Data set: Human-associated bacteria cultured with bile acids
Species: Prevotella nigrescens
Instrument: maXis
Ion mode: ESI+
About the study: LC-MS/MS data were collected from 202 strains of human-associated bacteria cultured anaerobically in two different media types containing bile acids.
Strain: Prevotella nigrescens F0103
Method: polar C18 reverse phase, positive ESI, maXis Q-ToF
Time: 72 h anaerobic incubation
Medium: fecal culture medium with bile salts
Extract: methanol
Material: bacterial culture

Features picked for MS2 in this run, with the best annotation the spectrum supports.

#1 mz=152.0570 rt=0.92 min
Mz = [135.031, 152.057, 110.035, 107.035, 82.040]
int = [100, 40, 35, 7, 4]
ann = ["C5H3N4O+", "C5H6N5O+ (precursor)", "C4H4N3O+", "", ""]
ID: Neutral formula C5H5N5O ([M+H]+); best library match guanine, SMILES Nc1nc(=O)c2[nH]cnc2[nH]1. Ambiguous: Isoguanine (Nc1nc(=O)[nH]c2nc[nH]c12) fits too.

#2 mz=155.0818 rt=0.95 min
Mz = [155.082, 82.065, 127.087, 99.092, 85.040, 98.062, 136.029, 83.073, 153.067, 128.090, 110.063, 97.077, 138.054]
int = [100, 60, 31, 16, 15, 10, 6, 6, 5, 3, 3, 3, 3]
ann = ["C7H11N2O2+ (precursor)", "C5H8N+", "C6H11N2O+", "C5H11N2+", "C3H5N2O+", "", "", "", "", "", "", "C5H9N2+", "C7H8NO2+"]
ID: The ion is C7H11N2O2+.

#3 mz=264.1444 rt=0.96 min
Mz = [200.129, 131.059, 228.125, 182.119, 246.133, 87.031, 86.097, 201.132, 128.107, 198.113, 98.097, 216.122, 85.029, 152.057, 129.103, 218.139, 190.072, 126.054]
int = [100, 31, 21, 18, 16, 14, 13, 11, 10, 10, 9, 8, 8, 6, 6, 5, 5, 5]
ann = ["C10H18NO3+", "", "C11H18NO4+", "C10H16NO2+", "C11H20NO5+", "", "C5H12N+", "", "C7H14NO+", "C10H16NO3+", "C6H12N+", "C10H18NO4+", "C4H5O2+", "", "", "C10H20NO4+", "C7H12NO5+", ""]
ID: The ion is C11H22NO6+.

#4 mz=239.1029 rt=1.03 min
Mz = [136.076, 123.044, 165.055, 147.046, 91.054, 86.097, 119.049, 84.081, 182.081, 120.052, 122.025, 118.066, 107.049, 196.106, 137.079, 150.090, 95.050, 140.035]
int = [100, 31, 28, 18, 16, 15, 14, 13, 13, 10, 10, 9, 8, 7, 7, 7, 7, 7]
ann = ["C8H10NO+", "C7H7O2+", "C9H9O3+", "", "C7H7+", "", "C8H7O+", "", "C9H12NO3+", "", "", "C8H8N+", "C7H7O+", "", "", "", "C6H7O+", ""]
ID: [M+H]+ of C11H14N2O4. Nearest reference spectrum Gly-Tyr, NCC(=O)NC(Cc1ccc(O)cc1)C(=O)O; the fit is partial, so an isomer is as likely.

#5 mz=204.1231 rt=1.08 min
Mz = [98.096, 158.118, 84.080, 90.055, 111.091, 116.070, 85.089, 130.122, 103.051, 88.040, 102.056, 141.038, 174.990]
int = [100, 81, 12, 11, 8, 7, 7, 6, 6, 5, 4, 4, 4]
ann = ["C6H12N+", "C8H16NO2+", "C5H10N+", "C3H8NO2+", "", "C5H10NO2+", "", "", "", "C3H6NO2+", "", "", ""]
ID: The ion is C9H18NO4+.

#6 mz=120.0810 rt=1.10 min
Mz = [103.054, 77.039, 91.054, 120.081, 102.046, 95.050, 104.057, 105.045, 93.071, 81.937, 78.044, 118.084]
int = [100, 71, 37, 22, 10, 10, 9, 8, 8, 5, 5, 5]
ann = ["C8H7+", "C6H5+", "C7H7+", "C8H10N+ (precursor)", "", "", "", "", "", "", "", ""]
ID: The ion is C8H10N+. May be an in-source fragment.

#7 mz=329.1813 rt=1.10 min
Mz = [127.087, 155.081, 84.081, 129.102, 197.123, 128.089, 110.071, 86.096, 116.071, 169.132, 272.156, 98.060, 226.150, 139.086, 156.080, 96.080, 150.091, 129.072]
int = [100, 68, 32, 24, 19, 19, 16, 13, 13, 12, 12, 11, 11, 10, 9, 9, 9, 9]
ann = ["C6H11N2O+", "C7H11N2O2+", "C5H10N+", "C6H13N2O+", "", "", "C5H8N3+", "C5H12N+", "C5H10NO2+", "", "", "C5H8NO+", "", "C7H11N2O+", "C11H10N+", "C6H10N+", "C9H12NO+", ""]
ID: C14H25N4O5+; most likely C14H24N4O5 as [M+H]+. No structure assigned.
Candidates for C14H24N4O5 [M+H]+, with the chance of each: 13% CC(C)C(NC(=O)C1CCCN1C(=O)CN)C(=O)NCC(=O)O (in silico); 87% none of these

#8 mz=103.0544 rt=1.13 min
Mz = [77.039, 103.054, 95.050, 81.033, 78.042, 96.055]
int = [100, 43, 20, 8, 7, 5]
ann = ["C6H5+", "C8H7+ (precursor)", "", "", "", ""]
ID: The ion is C8H7+.

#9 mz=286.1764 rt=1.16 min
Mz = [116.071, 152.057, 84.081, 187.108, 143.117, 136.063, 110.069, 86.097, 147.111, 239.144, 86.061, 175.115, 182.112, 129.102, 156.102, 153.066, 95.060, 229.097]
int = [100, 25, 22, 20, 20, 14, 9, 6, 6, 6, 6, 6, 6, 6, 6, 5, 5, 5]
ann = ["C5H10NO2+", "", "C5H10N+", "C8H15N2O3+", "C7H15N2O+", "C7H8N2O+•", "", "C5H12N+", "", "", "C4H8NO+", "", "", "C6H13N2O+", "C8H14NO2+", "C7H9N2O2+", "C5H7N2+", ""]
ID: C13H24N3O4+; most likely C13H23N3O4 as [M+H]+. No structure assigned. Likely class: Carboxylic acids and derivatives.
Candidates for C13H23N3O4 [M+H]+, with the chance of each: 14% Val-Ala-Pro, CC(NC(=O)C(N)C(C)C)C(=O)N1CCCC1C(=O)O; 13% CC(C)CC(N)C(=O)NCC(=O)N1CCCC1C(=O)O; 12% Gly-Leu-Pro, CC(C)CC(NC(=O)CN)C(=O)N1CCCC1C(=O)O; 10% Gly-Ile-Pro, CCC(C)C(NC(=O)CN)C(=O)N1CCCC1C(=O)O; 6% Ala-Val-Pro, CC(N)C(=O)NC(C(=O)N1CCCC1C(=O)O)C(C)C; 45% none of these

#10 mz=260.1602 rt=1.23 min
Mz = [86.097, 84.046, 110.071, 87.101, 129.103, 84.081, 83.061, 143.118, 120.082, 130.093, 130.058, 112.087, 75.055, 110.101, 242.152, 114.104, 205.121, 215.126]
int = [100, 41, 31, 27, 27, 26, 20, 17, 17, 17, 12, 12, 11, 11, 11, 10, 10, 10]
ann = ["C5H12N+", "", "C5H8N3+", "", "C6H13N2O+", "C5H10N+", "C4H7N2+", "C7H15N2O+", "C8H10N+", "", "", "C5H10N3+", "C2H7N2O+", "", "C11H20N3O3+", "", "C11H15N3O+•", ""]
ID: The ion is C11H22N3O4+. Likely class: Carboxylic acids and derivatives.
Candidates for C11H21N3O4 [M+H]+, with the chance of each: 39% Gly-Ile-Ala, CCC(C)C(NC(=O)CN)C(=O)NC(C)C(=O)O; 61% none of these

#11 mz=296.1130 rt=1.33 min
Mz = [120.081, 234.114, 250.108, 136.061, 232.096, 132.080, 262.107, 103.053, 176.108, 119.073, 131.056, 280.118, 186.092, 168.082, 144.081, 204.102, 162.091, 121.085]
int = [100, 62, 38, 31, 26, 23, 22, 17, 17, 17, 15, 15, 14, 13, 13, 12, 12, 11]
ann = ["C8H10N+", "C13H16NO3+", "C13H16NO4+", "C4H10NO4+", "C13H14NO3+", "", "", "", "C11H14NO+", "C8H9N+•", "", "", "C12H12NO+", "", "C10H10N+", "C12H14NO2+", "C10H12NO+", ""]
ID: C14H18NO6+; most likely C14H17NO6 as [M+H]+. No structure assigned.
Candidates for C14H17NO6 [M+H]+, with the chance of each: 19% 2-[[(1R)-1-carboxy-2-phenylethyl]amino]pentanedioic acid, O=C(O)CCC(NC(Cc1ccccc1)C(=O)O)C(=O)O; 81% none of these

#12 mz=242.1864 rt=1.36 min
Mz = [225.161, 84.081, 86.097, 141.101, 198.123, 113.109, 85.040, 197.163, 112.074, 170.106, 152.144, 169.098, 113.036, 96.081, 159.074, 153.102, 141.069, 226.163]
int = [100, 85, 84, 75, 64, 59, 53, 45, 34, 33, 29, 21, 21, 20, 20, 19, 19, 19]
ann = ["C12H21N2O2+", "C5H10N+", "C5H12N+", "", "", "C6H13N2+", "C3H5N2O+", "", "", "", "C10H18N+", "C8H13N2O2+", "", "C6H10N+", "", "C8H13N2O+", "", ""]
ID: The ion is C12H24N3O2+.
Candidates for C12H23N3O2 [M+H]+, with the chance of each: 34% 3-(4-aminobutyl)-6-(2-methylpropyl)piperazine-2,5-dione, CC(C)CC1NC(=O)C(CCCCN)NC1=O; 12% 3-(4-aminobutyl)-6-[(2S)-butan-2-yl]piperazine-2,5-dione, CCC(C)C1NC(=O)C(CCCCN)NC1=O (in silico); 54% none of these

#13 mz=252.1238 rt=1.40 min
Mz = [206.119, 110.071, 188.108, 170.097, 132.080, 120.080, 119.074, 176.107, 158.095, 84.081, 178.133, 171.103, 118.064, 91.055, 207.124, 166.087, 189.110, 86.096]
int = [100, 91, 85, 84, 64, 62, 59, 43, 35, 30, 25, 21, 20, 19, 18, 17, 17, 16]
ann = ["C12H16NO2+", "", "C12H14NO+", "C12H12N+", "C9H10N+", "C8H10N+", "C8H9N+•", "C11H14NO+", "", "C5H10N+", "", "", "", "C7H7+", "", "C9H12NO2+", "", "C5H12N+"]
ID: C13H18NO4+; most likely C13H17NO4 as [M+H]+. No structure assigned. Likely class: Carboxylic acids and derivatives.
Candidates for C13H17NO4 [M+H]+, with the chance of each: 7% O=C(O)C1CC(O)CN1CC(O)c1ccccc1; 3% O=C(O)C(Cc1ccccc1)NCC(O)C1CO1 (in silico); 90% none of these

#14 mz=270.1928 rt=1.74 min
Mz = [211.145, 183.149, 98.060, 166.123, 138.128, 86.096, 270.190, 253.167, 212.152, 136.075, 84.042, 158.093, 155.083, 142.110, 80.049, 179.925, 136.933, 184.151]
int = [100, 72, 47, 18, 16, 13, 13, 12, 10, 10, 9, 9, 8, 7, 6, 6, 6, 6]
ann = ["C11H19N2O2+", "C10H19N2O+", "C5H8NO+", "C10H16NO+", "C9H16N+", "C5H12N+", "C12H24N5O2+ (precursor)", "C12H21N4O2+", "C9H18N5O+", "", "", "C6H12N3O2+", "", "C5H12N5+", "C5H6N+", "", "", ""]
ID: C12H24N5O2+; most likely C12H23N5O2 as [M+H]+. No structure assigned.
Candidates for C12H23N5O2 [M+H]+, with the chance of each: 49% cyclo(L-Leu-Arg), CC(C)CC1NC(=O)C(CCCNC(=N)N)NC1=O; 8% CCC(C)C1NC(=O)C(CCCNC(=N)N)NC1=O (in silico); 43% none of these

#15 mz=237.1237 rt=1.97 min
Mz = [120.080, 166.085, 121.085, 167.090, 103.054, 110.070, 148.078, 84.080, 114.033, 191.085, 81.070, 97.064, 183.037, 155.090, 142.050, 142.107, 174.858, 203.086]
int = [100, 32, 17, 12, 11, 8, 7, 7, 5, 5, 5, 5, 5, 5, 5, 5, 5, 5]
ann = ["C8H10N+", "", "", "", "C8H7+", "", "", "C5H10N+", "", "", "C6H9+", "C6H9O+", "", "", "C6H8NO3+", "", "", ""]
ID: C12H17N2O3+; most likely C12H16N2O3 as [M+H]+. No structure assigned. Likely class: Carboxylic acids and derivatives.
Candidates for C12H16N2O3 [M+H]+, with the chance of each: 23% Ala-phe, CC(N)C(=O)NC(Cc1ccccc1)C(=O)O; 19% beta-Ala-Phe, NCCC(=O)NC(Cc1ccccc1)C(=O)O; 58% none of these

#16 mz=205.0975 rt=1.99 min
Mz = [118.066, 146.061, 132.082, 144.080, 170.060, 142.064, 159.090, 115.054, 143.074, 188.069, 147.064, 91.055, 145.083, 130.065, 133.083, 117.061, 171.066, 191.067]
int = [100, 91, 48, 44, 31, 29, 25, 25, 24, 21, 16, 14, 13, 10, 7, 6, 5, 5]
ann = ["C8H8N+ (piece *c1c[nH]c2ccccc12)", "C9H8NO+", "C9H10N+ (piece *Cc1c[nH]c2ccccc12)", "C10H10N+", "C11H8NO+", "", "", "C9H7+", "", "", "", "C7H7+", "", "C9H8N+ indolylmethyl (quinolinium)", "", "", "", ""]
ID: Putatively Tryptophan (C11H12N2O2, [M+H]+): NC(Cc1c[nH]c2ccccc12)C(=O)O

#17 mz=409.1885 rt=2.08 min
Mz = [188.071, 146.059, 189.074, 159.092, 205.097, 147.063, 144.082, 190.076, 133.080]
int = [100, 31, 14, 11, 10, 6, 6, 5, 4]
ann = ["C11H10NO2+", "", "", "C10H11N2+", "C11H13N2O2+", "", "", "", ""]
ID: The ion is C22H25N4O4+. Likely class: Indoles and derivatives.
Candidates for C11H12N2O2 [2M+H]+, with the chance of each: 30% Tryptophan, NC(Cc1c[nH]c2ccccc12)C(=O)O; 70% none of these

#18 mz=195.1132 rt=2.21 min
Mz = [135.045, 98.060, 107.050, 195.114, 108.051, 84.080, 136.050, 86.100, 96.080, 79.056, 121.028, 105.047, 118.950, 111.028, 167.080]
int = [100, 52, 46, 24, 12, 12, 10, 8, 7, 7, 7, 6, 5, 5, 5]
ann = ["C8H7O2+", "C5H8NO+", "C7H7O+", "C10H15N2O2+ (precursor)", "", "C5H10N+", "", "", "C6H10N+", "", "C7H5O2+", "", "", "", ""]
ID: The ion is C10H15N2O2+.

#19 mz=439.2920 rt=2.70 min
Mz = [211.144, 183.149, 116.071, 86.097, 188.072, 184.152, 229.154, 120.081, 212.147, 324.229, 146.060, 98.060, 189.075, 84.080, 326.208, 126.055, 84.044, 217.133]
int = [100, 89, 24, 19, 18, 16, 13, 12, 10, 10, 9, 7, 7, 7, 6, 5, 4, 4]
ann = ["C11H19N2O2+", "C10H19N2O+", "C5H10NO2+", "C5H12N+", "C11H10NO2+", "", "C11H21N2O3+", "C8H10N+", "", "C17H30N3O3+", "C9H8NO+", "C5H8NO+", "", "C5H10N+", "C16H28N3O4+", "C6H8NO2+", "C4H6NO+", "C13H17N2O+"]
ID: C22H39N4O5+; most likely C22H38N4O5 as [M+H]+. No structure assigned. Likely class: Polypeptides.
Candidates for C22H38N4O5 [M+H]+, with the chance of each: 7% CC(C)CC(N)C(=O)N1CCCC1C(=O)NC(CC(C)C)C(=O)N1CCCC1C(=O)O (in silico); 4% CCC(C)C(N)C(=O)N1CCCC1C(=O)NC(CC(C)C)C(=O)N1CCCC1C(=O)O (in silico); 3% CCC(C)C(NC(=O)C1CCCN1C(=O)C(N)CC(C)C)C(=O)N1CCCC1C(=O)O (in silico); 86% none of these

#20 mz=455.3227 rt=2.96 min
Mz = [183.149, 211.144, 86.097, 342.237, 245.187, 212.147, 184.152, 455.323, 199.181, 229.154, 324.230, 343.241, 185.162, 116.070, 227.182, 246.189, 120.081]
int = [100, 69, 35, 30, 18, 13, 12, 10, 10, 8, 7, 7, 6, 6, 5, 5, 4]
ann = ["C10H19N2O+", "C11H19N2O2+", "C5H12N+", "", "C12H25N2O3+", "", "", "C23H43N4O5+ (precursor)", "C11H23N2O+", "C11H21N2O3+", "C17H30N3O3+", "", "", "C5H10NO2+", "", "", "C8H10N+"]
ID: C23H43N4O5+; most likely C23H42N4O5 as [M+H]+. No structure assigned.

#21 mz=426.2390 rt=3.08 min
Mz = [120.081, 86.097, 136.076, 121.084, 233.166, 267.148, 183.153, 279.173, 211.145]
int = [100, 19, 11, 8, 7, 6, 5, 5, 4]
ann = ["C8H10N+", "C5H12N+", "C8H10NO+", "", "C14H21N2O+", "", "", "", "C11H19N2O2+"]
ID: C24H32N3O4+; most likely C24H31N3O4 as [M+H]+. No structure assigned.
Candidates for C24H31N3O4 [M+H]+, with the chance of each: 25% Phe-Leu-Phe, CC(C)CC(NC(=O)C(N)Cc1ccccc1)C(=O)NC(Cc1ccccc1)C(=O)O; 17% Leu-Phe-Phe, CC(C)CC(N)C(=O)NC(Cc1ccccc1)C(=O)NC(Cc1ccccc1)C(=O)O; 6% Phe-Ile-Phe, CCC(C)C(NC(=O)C(N)Cc1ccccc1)C(=O)NC(Cc1ccccc1)C(=O)O; 5% Phe-Phe-Leu, CC(C)CC(NC(=O)C(Cc1ccccc1)NC(=O)C(N)Cc1ccccc1)C(=O)O; 47% none of these

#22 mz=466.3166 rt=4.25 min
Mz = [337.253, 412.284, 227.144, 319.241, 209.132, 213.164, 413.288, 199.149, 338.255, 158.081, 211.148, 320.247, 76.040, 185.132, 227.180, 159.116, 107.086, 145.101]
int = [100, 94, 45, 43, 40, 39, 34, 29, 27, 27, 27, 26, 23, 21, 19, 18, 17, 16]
ann = ["C24H33O+", "C26H38NO3+", "C16H19O+", "C24H31+", "C16H17+", "C16H21+", "", "C15H19+", "", "C7H12NO3+", "C16H19+", "", "C2H6NO2+", "C14H17+", "C17H23+", "C12H15+", "C8H11+", "C11H13+"]
ID: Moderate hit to glycocholic acid, N(CC(=O)O)C(=O)CCC(C)C1CCC2C3C(O)CC4CC(O)CCC4(C)C3CC(O)C12C; C26H43NO6 as [M+H]+. The formula is firmer than the structure.

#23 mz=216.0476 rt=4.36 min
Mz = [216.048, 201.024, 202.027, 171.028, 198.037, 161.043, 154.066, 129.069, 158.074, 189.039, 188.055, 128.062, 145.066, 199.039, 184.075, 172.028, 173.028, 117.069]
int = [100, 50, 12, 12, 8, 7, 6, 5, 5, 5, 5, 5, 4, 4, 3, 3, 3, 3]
ann = ["C12H10NOS+ (precursor)", "C11H7NOS+•", "", "C11H7S+", "C12H8NS+", "C10H9S+", "C11H8N+", "", "", "", "", "", "C10H9O+", "", "", "", "", "C9H9+"]
ID: C12H10NOS+; most likely C12H9NOS as [M+H]+. No structure assigned.

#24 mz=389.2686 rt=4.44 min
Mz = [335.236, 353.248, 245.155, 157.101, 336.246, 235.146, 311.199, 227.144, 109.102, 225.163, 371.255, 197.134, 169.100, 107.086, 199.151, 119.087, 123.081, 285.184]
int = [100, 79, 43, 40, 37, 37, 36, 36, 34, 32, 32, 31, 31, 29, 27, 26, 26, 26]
ann = ["C24H31O+", "C24H33O2+", "C16H21O2+", "C12H13+", "C24H32O+•", "", "", "C16H19O+", "C8H13+", "C17H21+", "", "", "", "C8H11+", "", "", "C8H11O+", "C19H25O2+"]
ID: The ion is C24H37O4+.

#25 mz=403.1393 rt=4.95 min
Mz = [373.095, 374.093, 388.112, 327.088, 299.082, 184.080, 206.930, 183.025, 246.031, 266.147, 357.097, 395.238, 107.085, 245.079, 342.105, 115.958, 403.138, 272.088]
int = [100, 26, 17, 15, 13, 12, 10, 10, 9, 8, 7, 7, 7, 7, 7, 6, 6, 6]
ann = ["C19H17O8+", "", "", "C18H15O6+", "", "", "", "", "", "", "C19H17O7+", "", "C8H11+", "", "", "", "C21H23O8+ (precursor)", ""]
ID: C21H23O8+; most likely C21H22O8 as [M+H]+. No structure assigned.
Candidates for C21H22O8 [M+H]+, with the chance of each: 14% Hexamethylquercetagetin, COc1ccc(-c2oc3cc(OC)c(OC)c(OC)c3c(=O)c2OC)cc1OC; 5% COc1ccc(OC)c(-c2cc(=O)c3c(OC)c(OC)c(OC)c(OC)c3o2)c1; 3% Nobiletin, COc1ccc(-c2cc(=O)c3c(OC)c(OC)c(OC)c(OC)c3o2)cc1OC; 78% none of these

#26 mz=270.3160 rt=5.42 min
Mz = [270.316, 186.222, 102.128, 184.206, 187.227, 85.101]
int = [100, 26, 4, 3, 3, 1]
ann = ["C18H40N+ (precursor)", "C12H28N+", "C6H16N+", "C12H26N+", "", "C6H13+"]
ID: The ion is C18H40N+. Likely class: Organonitrogen compounds.

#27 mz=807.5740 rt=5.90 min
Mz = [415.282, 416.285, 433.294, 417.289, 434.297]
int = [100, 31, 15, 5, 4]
ann = ["C24H40NaO4+", "", "", "", ""]
ID: The ion is C48H80NaO8+.

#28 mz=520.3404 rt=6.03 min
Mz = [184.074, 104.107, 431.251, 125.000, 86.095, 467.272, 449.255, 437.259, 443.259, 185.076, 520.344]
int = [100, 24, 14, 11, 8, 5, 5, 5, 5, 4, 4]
ann = ["C5H15NO4P+", "C5H14NO+", "", "C2H6O4P+", "", "", "", "", "C23H40O6P+", "", "C26H51NO7P+ (precursor)"]
ID: Lipid: LPC 18:2 (C26H50NO7P, [M+H]+).

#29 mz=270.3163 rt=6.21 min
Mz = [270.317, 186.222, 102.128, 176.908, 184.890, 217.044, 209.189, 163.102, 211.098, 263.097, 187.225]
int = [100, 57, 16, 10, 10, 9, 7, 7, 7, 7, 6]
ann = ["C18H40N+ (precursor)", "C12H28N+", "C6H16N+", "", "", "", "", "", "", "", ""]
ID: The ion is C18H40N+. Likely class: Organonitrogen compounds.
